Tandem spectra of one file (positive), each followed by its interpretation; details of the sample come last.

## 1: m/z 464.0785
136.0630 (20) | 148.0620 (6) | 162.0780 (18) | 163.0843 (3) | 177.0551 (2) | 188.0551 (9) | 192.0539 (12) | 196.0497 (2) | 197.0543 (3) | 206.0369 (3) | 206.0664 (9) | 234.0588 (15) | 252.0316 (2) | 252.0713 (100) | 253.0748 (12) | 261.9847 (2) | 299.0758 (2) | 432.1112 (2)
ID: 2-[[9-[(2S,3S,4R,5R)-3,4-dihydroxy-5-(phosphonooxymethyl)oxolan-2-yl]purin-6-yl]amino]butanedioic acid, C14H18N5O11P, [M+H]+, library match (level 2). SMILES O=C(O)CC(Nc1ncnc2c1ncn2C1OC(COP(=O)(O)O)C(O)C1O)C(=O)O. Class: Nucleosides, nucleotides, and analogues > Purine nucleotides. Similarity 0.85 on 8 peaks. Retention 1.0 min.
Assigned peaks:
m/z 162.0780 C7H8N5+
m/z 192.0539 C5H11N3O3P+
m/z 234.0588 C6H10N4O6+•

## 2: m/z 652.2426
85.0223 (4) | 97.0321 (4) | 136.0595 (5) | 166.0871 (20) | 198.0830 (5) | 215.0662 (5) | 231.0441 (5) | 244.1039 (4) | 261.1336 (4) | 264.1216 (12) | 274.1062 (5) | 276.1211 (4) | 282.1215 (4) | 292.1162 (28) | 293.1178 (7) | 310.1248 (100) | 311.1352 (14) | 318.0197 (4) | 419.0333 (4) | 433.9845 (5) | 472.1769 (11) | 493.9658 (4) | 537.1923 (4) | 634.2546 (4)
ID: Ion C27H42NO17+, likely [M+H]+ of C27H41NO17; structure open. Retention 1.5 min.
Assigned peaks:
m/z 166.0871 C9H12NO2+
m/z 261.1336 C12H21O6+
m/z 310.1248 C22H16NO+
m/z 311.1352 C12H23O9+
m/z 419.0333 C11H15O17+

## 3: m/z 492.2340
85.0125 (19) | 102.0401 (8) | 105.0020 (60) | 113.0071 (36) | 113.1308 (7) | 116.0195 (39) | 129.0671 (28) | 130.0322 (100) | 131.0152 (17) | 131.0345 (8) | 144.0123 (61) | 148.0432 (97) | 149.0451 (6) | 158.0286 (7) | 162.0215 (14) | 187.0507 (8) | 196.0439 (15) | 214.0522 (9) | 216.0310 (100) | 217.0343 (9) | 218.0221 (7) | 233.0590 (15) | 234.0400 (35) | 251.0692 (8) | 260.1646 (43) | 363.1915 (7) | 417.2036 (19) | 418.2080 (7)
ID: Ion C21H38N3O8S+, likely [M+H]+ of C21H37N3O8S; structure open. Class: Carboxylic acids and derivatives. Retention 4.9 min.
Assigned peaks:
m/z 129.0671 C5H9N2O2+
m/z 130.0322 C5H8NOS+
m/z 144.0123 C5H6NO2S+
m/z 148.0432 C5H10NO2S+
m/z 187.0507 C10H7N2O2+
m/z 196.0439 C9H10NO2S+
m/z 251.0692 C8H15N2O5S+
m/z 260.1646 C16H22NO2+
m/z 363.1915 C19H27N2O5+
Chance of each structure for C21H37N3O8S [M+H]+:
0.11 CCCCCCCCOC(=O)CCSCC(NC(=O)CCC(N)C(=O)O)C(=O)NCC(=O)O (in silico)
0.06 CCCCC(CC)COC(=O)CCSCC(NC(=O)CCC(N)C(=O)O)C(=O)NCC(=O)O (in silico)
0.83 other

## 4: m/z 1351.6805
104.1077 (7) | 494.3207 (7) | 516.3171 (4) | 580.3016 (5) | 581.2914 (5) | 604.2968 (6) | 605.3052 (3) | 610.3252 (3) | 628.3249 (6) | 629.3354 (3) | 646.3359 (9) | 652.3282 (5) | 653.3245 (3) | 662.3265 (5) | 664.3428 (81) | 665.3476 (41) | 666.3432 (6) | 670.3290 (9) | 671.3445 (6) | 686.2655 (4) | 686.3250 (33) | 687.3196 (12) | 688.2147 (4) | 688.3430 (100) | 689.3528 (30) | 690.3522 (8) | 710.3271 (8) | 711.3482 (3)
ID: No confident match or formula. Retention 6.2 min.

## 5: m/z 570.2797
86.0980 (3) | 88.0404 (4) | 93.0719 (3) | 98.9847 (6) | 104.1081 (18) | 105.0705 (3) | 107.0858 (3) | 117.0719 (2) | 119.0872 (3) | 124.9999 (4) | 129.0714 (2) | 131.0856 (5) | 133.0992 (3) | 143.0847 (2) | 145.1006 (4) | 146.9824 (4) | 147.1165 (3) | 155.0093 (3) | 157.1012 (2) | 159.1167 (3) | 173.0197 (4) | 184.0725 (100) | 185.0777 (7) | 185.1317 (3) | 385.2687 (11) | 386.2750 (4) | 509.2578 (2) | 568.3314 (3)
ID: Ion C28H45NO9P+, likely [M+H]+ of C28H44NO9P; structure open. Class: Glycerophospholipids. Retention 6.5 min.
Assigned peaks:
m/z 88.0404 C3H6NO2+
m/z 98.9847 H4O4P+
m/z 104.1081 C5H14NO+
m/z 131.0856 C10H11+

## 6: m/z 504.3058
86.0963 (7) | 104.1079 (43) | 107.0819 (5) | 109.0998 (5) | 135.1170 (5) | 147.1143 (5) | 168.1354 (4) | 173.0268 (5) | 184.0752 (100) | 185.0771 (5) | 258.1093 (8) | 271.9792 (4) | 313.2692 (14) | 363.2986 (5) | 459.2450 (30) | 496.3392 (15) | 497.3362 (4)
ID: Lipid: LPC 17:3 (C25H46NO7P, [M+H]+). Retention 6.6 min.
Assigned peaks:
m/z 86.0963 C5H12N+
m/z 104.1079 C5H14NO+
m/z 135.1170 C10H15+
m/z 258.1093 C8H21NO6P+

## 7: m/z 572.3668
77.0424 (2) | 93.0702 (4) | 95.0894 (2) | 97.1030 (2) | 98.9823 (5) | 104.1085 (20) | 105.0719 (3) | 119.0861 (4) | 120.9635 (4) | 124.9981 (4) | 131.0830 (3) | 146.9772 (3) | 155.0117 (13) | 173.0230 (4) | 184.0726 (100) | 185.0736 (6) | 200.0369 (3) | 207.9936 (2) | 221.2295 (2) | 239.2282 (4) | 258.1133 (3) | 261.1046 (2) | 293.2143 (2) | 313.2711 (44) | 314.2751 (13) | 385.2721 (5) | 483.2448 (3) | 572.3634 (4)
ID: Composition C30H55NO7P+; not identified further. Class: Glycerophospholipids. Retention 6.9 min.
Assigned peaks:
m/z 93.0702 C7H9+
m/z 155.0117 C3H8O5P+
m/z 385.2721 C18H42O6P+

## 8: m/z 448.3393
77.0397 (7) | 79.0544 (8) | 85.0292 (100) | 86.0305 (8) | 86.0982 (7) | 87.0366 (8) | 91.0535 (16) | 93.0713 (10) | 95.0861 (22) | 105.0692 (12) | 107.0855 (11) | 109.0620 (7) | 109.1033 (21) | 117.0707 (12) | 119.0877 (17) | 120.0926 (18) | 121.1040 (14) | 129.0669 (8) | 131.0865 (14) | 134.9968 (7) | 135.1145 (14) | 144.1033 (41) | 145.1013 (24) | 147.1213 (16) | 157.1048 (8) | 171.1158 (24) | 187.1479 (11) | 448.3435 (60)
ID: Composition C27H46NO4+; not identified further. Retention 6.9 min.
Assigned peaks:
m/z 77.0397 C6H5+
m/z 79.0544 C6H7+
m/z 85.0292 C4H5O2+
m/z 91.0535 C7H7+
m/z 95.0861 C7H11+
m/z 105.0692 C8H9+
m/z 107.0855 C8H11+
m/z 117.0707 C9H9+
m/z 131.0865 C10H11+
m/z 145.1013 C11H13+
m/z 187.1479 C14H19+
m/z 448.3435 C27H46NO4+ (precursor)

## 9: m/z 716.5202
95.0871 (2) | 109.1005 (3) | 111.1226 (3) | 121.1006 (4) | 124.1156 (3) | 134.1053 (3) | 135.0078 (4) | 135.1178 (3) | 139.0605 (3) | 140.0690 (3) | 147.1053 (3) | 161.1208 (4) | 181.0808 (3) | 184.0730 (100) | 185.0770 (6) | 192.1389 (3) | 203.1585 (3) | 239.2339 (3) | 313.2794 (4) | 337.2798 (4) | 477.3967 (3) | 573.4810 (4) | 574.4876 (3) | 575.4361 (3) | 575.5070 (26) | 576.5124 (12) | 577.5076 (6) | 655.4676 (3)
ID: Composition C39H75NO8P+; not identified further. Class: Glycerophospholipids. Retention 9.0 min.
Assigned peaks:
m/z 121.1006 C9H13+
m/z 575.5070 C37H67O4+

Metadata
Sample origin: Mus musculus
Mass spectrometer: maXis 4G
Material: liver
Treatment: vehicle
Extract: methanol-water (7:3)
Title: Bile acids gavage experiment
MassIVE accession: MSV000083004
